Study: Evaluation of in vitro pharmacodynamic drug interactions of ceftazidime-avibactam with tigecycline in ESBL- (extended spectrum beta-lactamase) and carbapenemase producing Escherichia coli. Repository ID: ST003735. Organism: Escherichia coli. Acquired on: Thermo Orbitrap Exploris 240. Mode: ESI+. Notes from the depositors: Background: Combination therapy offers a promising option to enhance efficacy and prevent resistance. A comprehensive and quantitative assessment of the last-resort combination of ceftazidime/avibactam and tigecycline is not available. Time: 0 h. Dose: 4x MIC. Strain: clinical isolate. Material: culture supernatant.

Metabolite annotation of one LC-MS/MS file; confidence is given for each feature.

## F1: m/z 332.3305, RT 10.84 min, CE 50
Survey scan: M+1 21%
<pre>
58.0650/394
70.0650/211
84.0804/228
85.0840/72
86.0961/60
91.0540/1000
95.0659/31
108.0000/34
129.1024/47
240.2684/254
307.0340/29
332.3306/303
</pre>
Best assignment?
Ion formula C23H42N+; adduct and structure open. (p = 1.00).
Peaks:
332.3306: precursor
240.2684: C16H34N+ (C7H8 lost)
91.0540: C7H7+
86.0961: C5H12N+
84.0804: C5H10N+
70.0650: C4H8N+
58.0650: C3H8N+

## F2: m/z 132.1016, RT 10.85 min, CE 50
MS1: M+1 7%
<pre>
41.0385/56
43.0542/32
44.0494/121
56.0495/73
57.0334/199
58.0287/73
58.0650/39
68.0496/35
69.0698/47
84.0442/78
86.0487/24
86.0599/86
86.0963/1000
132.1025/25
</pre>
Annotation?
Level 3: C6H13NO2 | [M+H]+ | Leucine or isomer | CC(C)CC(N)C(=O)O.
Peaks:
132.1025: precursor
86.0963: C5H12N+ (CH2O2 lost)
69.0698: C5H9+ (CH5NO2 lost)
44.0494: C2H6N+ (C4H8O2 lost)
43.0542: C3H7+ (C3H7NO2 lost)
41.0385: C3H5+ (C3H9NO2 lost)

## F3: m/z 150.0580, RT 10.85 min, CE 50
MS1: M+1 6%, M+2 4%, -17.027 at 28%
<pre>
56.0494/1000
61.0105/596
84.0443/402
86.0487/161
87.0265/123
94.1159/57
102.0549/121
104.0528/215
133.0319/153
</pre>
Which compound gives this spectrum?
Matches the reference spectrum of Methionine. Formula C5H11NO2S, ion [M+H]+, structure CSCCC(N)C(=O)O.
Peaks:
133.0319: C5H9O2S+ (NH3 lost)
104.0528: C4H10NS+ (CH2O2 lost)
102.0549: C4H8NO2+ (CH4S lost)
87.0265: C4H7S+ (CH5NO2 lost)
84.0443: C4H6NO+ (CH6OS lost)
61.0105: C2H5S+ (C3H7NO2 lost)
56.0494: C3H6N+ (C2H6O2S lost)

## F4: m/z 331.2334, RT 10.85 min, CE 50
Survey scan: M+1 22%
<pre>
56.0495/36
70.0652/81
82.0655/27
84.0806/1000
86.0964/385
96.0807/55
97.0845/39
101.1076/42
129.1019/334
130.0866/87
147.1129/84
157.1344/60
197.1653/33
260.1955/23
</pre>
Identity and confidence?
Ion C15H31N4O4+, likely [M+H]+ of C15H30N4O4; structure open. (p = 0.99).
Peaks:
147.1129: C6H15N2O2+
130.0866: C6H12NO2+
129.1019: C6H13N2O+
101.1076: C5H13N2+
96.0807: C6H10N+
86.0964: C5H12N+
84.0806: C5H10N+
70.0652: C4H8N+

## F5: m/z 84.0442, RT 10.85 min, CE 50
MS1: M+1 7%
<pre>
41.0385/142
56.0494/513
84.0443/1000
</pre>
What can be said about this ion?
Ion formula C4H6NO+; adduct and structure open. (p = 1.00).
Peaks:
84.0443: precursor
56.0494: C3H6N+ (CO lost)
41.0385: C3H5+ (HNCO lost)

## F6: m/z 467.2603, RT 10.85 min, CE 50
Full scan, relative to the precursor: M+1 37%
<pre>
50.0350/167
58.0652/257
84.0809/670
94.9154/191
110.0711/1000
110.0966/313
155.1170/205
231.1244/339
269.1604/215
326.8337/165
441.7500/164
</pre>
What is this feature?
Level 4: C21H34N6O6 | [M+H]+.
Peaks:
269.1604: C12H21N4O3+
231.1244: C12H15N4O+
155.1170: C8H15N2O+
110.0966: C7H12N+
110.0711: C5H8N3+
84.0809: C5H10N+
58.0652: C3H8N+

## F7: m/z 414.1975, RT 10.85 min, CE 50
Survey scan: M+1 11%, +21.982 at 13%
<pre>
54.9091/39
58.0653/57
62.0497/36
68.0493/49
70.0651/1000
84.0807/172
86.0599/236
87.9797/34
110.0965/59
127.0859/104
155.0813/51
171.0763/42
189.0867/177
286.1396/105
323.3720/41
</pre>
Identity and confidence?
Ion C17H28N5O7+, likely [M+H]+ of C17H27N5O7; structure open. (p = 0.93).
Peaks:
286.1396: C12H20N3O5+
189.0867: C7H13N2O4+
171.0763: C7H11N2O3+
155.0813: C7H11N2O2+
127.0859: C6H11N2O+
110.0965: C7H12N+
86.0599: C4H8NO+
84.0807: C5H10N+
70.0651: C4H8N+
68.0493: C4H6N+
58.0653: C3H8N+

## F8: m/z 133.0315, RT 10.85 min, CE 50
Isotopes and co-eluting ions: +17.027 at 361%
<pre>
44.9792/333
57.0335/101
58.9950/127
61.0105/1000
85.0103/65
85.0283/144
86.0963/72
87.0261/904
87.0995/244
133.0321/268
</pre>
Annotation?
Ion formula C5H9O2S+; adduct and structure open. (p = 1.00).
Peaks:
133.0321: precursor
87.0261: C4H7S+ (CH2O2 lost)
85.0283: C4H5O2+ (CH4S lost)
85.0103: C4H5S+ (CH4O2 lost)
61.0105: C2H5S+ (C3H4O2 lost)
58.9950: C2H3S+ (C3H6O2 lost)
57.0335: C3H5O+ (C2H4OS lost)
44.9792: CHS+ (C4H8O2 lost)

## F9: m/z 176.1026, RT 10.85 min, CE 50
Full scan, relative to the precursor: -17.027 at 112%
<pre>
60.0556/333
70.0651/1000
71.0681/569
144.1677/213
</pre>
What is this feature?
Ion C6H14N3O3+, likely [M+H]+ of C6H13N3O3; structure open. (p = 0.97).
Ranked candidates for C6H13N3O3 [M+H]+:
Citrulline, NC(=O)NCCCC(N)C(=O)O: 0.33
5-Guanidino-2-hydroxypentanoic acid, N=C(N)NCCCC(O)C(=O)O: 0.10
something else: 0.57
Peaks:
70.0651: C4H8N+

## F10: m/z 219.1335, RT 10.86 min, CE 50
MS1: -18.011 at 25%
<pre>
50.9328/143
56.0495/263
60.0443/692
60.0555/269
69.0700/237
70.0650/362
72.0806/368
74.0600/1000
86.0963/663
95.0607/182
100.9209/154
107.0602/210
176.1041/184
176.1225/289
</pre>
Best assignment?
Ion C9H19N2O4+, likely [M+H]+ of C9H18N2O4; structure open. (p = 0.97).
Peaks:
107.0602: C6H7N2+
95.0607: C5H7N2+
86.0963: C5H12N+
74.0600: C3H8NO+
72.0806: C4H10N+
70.0650: C4H8N+
69.0700: C5H9+
60.0443: C2H6NO+
56.0495: C3H6N+

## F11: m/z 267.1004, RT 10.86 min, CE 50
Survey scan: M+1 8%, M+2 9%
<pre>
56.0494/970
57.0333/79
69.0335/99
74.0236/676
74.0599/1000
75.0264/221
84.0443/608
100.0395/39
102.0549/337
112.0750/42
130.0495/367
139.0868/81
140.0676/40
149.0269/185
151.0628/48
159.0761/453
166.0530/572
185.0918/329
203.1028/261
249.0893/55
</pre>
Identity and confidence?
Ion C9H19N2O5S+, likely [M+H]+ of C9H18N2O5S; structure open. Likely class: Carboxylic acids and derivatives. (p = 1.00).
Ranked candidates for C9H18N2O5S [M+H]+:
CC(O)C(N)C(=O)NC(CCS(C)=O)C(=O)O: 0.31
something else: 0.69
Peaks:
249.0893: C9H17N2O4S+ (H2O lost)
203.1028: C8H15N2O4+ (CH4OS lost)
185.0918: C8H13N2O3+ (CH6O2S lost)
166.0530: C5H12NO3S+
159.0761: C6H11N2O3+
149.0269: C5H9O3S+
139.0868: C7H11N2O+
130.0495: C5H8NO3+
112.0750: C6H10NO+
102.0549: C4H8NO2+
84.0443: C4H6NO+
74.0599: C3H8NO+
74.0236: C2H4NO2+
69.0335: C4H5O+
57.0333: C3H5O+
56.0494: C3H6N+

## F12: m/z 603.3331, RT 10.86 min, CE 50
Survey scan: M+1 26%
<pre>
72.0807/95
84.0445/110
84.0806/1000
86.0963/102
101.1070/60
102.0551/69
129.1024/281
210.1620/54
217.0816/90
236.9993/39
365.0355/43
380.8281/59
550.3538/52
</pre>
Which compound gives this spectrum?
Ion C26H47N6O10+, likely [M+H]+ of C26H46N6O10; structure open. (p = 0.97).
Peaks:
217.0816: C8H13N2O5+
129.1024: C6H13N2O+
102.0551: C4H8NO2+
101.1070: C5H13N2+
86.0963: C5H12N+
84.0806: C5H10N+
84.0445: C4H6NO+
72.0807: C4H10N+

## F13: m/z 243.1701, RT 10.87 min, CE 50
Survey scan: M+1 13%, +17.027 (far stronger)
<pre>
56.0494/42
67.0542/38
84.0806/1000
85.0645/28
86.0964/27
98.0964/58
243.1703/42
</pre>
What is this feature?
Ion formula C12H23N2O3+; adduct and structure open. Likely class: Carboxylic acids and derivatives. (p = 0.99).
Peaks:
243.1703: precursor
98.0964: C6H12N+
84.0806: C5H10N+
56.0494: C3H6N+

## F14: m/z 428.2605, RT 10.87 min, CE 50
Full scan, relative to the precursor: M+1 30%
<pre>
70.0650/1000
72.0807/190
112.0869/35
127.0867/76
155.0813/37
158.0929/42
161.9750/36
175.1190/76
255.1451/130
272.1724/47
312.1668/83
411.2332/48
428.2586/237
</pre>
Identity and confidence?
Ion C18H34N7O5+, likely [M+H]+ of C18H33N7O5; structure open. (p = 0.99).
Ranked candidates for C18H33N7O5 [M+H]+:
CC(C)C(N)C(=O)NCC(=O)N1CCCC1C(=O)NC(CCCNC(=N)N)C(=O)O (in silico): 0.11
something else: 0.89
Peaks:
428.2586: precursor
312.1668: C13H22N5O4+
255.1451: C11H19N4O3+
175.1190: C6H15N4O2+
158.0929: C6H12N3O2+
127.0867: C6H11N2O+
72.0807: C4H10N+
70.0650: C4H8N+

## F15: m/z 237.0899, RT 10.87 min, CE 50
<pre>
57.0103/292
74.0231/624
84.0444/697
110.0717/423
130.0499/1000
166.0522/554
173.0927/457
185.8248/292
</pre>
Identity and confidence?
Ion C8H17N2O4S+, likely [M+H]+ of C8H16N2O4S; structure open. (p = 0.96).
Ranked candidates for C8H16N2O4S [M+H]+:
2-(2-aminopropanoylamino)-4-methylsulfinylbutanoic acid, CC(N)C(=O)NC(CCS(C)=O)C(=O)O: 0.28
something else: 0.72
Peaks:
173.0927: C7H13N2O3+ (CH4OS lost)
166.0522: C5H12NO3S+ (C3H5NO lost)
130.0499: C5H8NO3+
84.0444: C4H6NO+
74.0231: C2H4NO2+

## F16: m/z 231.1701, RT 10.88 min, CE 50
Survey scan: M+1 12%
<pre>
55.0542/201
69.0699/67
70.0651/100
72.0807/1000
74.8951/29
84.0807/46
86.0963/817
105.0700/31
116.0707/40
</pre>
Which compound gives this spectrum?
[M+H]+ of C11H22N2O3. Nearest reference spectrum ValylIsoleucine, CCC(C)C(NC(=O)C(N)C(C)C)C(=O)O; the fit is partial, so an isomer is as likely.
Peaks:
116.0707: C5H10NO2+
86.0963: C5H12N+
84.0807: C5H10N+
72.0807: C4H10N+
70.0651: C4H8N+
55.0542: C4H7+

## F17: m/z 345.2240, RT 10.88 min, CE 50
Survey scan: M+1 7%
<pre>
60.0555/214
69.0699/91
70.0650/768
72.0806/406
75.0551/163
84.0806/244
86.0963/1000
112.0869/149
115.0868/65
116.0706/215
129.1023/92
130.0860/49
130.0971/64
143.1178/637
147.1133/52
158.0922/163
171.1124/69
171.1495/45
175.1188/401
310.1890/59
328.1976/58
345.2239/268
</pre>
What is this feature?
Level 3: related to the [M+H]+ ion of isoleucylarginine, CCC(C)C(N)C(=O)NC(CCCN=C(N)N)C(=O)O, with +C2H3NO (+57.0215 Da). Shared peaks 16, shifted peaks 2. Formula C14H28N6O4, [M+H]+. The formula is firmer than the structure.
Peaks:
345.2239: precursor
328.1976: C14H26N5O4+ (NH3 lost)
175.1188: C6H15N4O2+
158.0922: C6H12N3O2+
147.1133: C6H15N2O2+
143.1178: C7H15N2O+
130.0971: C5H12N3O+
130.0860: C6H12NO2+
129.1023: C6H13N2O+
116.0706: C5H10NO2+
115.0868: C5H11N2O+
112.0869: C5H10N3+
86.0963: C5H12N+
84.0806: C5H10N+
72.0806: C4H10N+
70.0650: C4H8N+
69.0699: C5H9+

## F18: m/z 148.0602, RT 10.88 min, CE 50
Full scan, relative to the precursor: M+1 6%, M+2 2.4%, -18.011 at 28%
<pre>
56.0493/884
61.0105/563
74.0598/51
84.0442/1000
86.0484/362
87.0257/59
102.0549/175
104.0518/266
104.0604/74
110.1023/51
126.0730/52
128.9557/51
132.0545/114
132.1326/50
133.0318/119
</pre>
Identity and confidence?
Ion formula C5H10NO4+; adduct and structure open. Likely class: Carboxylic acids and derivatives. Possibly formed in the source. (p = 1.00).
Peaks:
102.0549: C4H8NO2+ (CH2O2 lost)
84.0442: C4H6NO+ (CH2O2 + H2O lost)
74.0598: C3H8NO+ (C2H2O3 lost)
56.0493: C3H6N+ (C2H4O4 lost)

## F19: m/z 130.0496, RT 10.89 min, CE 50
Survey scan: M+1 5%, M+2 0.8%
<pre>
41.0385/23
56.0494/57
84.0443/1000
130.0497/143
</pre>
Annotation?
Ion formula C5H8NO3+; adduct and structure open. (p = 1.00).
Ranked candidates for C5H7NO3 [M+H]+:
Pyroglutamic acid, O=C1CCC(C(=O)O)N1: 0.07
5-hydroxy-2,3-dihydro-1H-pyrrole-2-carboxylic acid, O=C(O)C1CC=C(O)N1: 0.04
something else: 0.89
Peaks:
130.0497: precursor
84.0443: C4H6NO+ (CH2O2 lost)
56.0494: C3H6N+ (C2H2O3 lost)

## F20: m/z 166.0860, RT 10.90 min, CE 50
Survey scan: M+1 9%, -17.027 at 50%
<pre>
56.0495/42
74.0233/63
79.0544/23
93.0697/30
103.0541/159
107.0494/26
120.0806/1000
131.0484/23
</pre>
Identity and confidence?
Neutral formula C9H11NO2 ([M+H]+); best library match Phenylalanine, SMILES NC(Cc1ccccc1)C(=O)O.
Peaks:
131.0484: C9H7O+ (H2O + NH3 lost)
120.0806: C8H10N+ (CH2O2 lost)
107.0494: C7H7O+ (C2H5NO lost)
103.0541: C8H7+ (CH5NO2 lost)
93.0697: C7H9+ (C2H3NO2 lost)
79.0544: C6H7+ (C3H5NO2 lost)

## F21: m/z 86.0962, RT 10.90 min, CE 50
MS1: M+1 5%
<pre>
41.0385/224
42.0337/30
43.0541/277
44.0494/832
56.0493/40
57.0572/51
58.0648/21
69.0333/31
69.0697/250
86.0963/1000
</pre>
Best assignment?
Ion formula C5H12N+; adduct and structure open. Possibly formed in the source. (p = 1.00).
Peaks:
86.0963: precursor
69.0697: C5H9+ (NH3 lost)
56.0493: C3H6N+ (C2H6 lost)
44.0494: C2H6N+ (C3H6 lost)
43.0541: C3H7+ (C2H5N lost)
41.0385: C3H5+ (C2H7N lost)

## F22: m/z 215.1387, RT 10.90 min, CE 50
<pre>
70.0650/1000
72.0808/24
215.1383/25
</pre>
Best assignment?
Ion formula C10H19N2O3+; adduct and structure open. Possibly formed in the source. (p = 1.00).
Peaks:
215.1383: precursor
70.0650: C4H8N+

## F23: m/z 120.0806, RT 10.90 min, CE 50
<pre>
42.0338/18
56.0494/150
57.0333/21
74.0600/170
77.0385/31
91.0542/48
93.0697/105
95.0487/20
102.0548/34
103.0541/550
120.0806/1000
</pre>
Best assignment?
Ion formula C8H10N+; adduct and structure open. Possibly formed in the source. (p = 1.00).
Peaks:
120.0806: precursor
103.0541: C8H7+ (NH3 lost)
93.0697: C7H9+ (HCN lost)
91.0542: C7H7+ (CH3N lost)
77.0385: C6H5+ (C2H5N lost)
56.0494: C3H6N+ (C5H4 lost)

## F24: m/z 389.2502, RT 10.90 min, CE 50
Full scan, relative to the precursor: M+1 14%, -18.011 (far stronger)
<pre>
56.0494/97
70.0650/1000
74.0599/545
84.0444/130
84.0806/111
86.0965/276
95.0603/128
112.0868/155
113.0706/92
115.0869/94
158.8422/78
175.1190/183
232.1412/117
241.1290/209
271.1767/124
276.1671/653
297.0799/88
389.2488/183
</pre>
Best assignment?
Ion formula C16H33N6O5+; adduct and structure open. (p = 0.99).
Peaks:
389.2488: precursor
276.1671: C10H22N5O4+
271.1767: C12H23N4O3+
241.1290: C10H17N4O3+
175.1190: C6H15N4O2+
115.0869: C5H11N2O+
113.0706: C5H9N2O+
112.0868: C5H10N3+
95.0603: C5H7N2+
86.0965: C5H12N+
84.0806: C5H10N+
84.0444: C4H6NO+
74.0599: C3H8NO+
70.0650: C4H8N+
56.0494: C3H6N+

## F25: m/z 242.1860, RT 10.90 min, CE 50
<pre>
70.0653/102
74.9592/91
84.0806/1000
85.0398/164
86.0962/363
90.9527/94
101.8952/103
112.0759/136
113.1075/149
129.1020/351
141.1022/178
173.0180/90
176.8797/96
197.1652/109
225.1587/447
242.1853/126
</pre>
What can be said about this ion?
Ion C12H24N3O2+, likely [M+H]+ of C12H23N3O2; structure open. (p = 0.75).
Ranked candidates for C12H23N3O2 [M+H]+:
3-(4-aminobutyl)-6-(2-methylpropyl)piperazine-2,5-dione, CC(C)CC1NC(=O)C(CCCCN)NC1=O: 0.24
3-(4-aminobutyl)-6-[(2S)-butan-2-yl]piperazine-2,5-dione, CCC(C)C1NC(=O)C(CCCCN)NC1=O (in silico): 0.04
something else: 0.72
Peaks:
242.1853: precursor
225.1587: C12H21N2O2+ (NH3 lost)
197.1652: C11H21N2O+ (CH3NO lost)
141.1022: C7H13N2O+
129.1020: C6H13N2O+
113.1075: C6H13N2+
112.0759: C6H10NO+
86.0962: C5H12N+
85.0398: C3H5N2O+
84.0806: C5H10N+
70.0653: C4H8N+
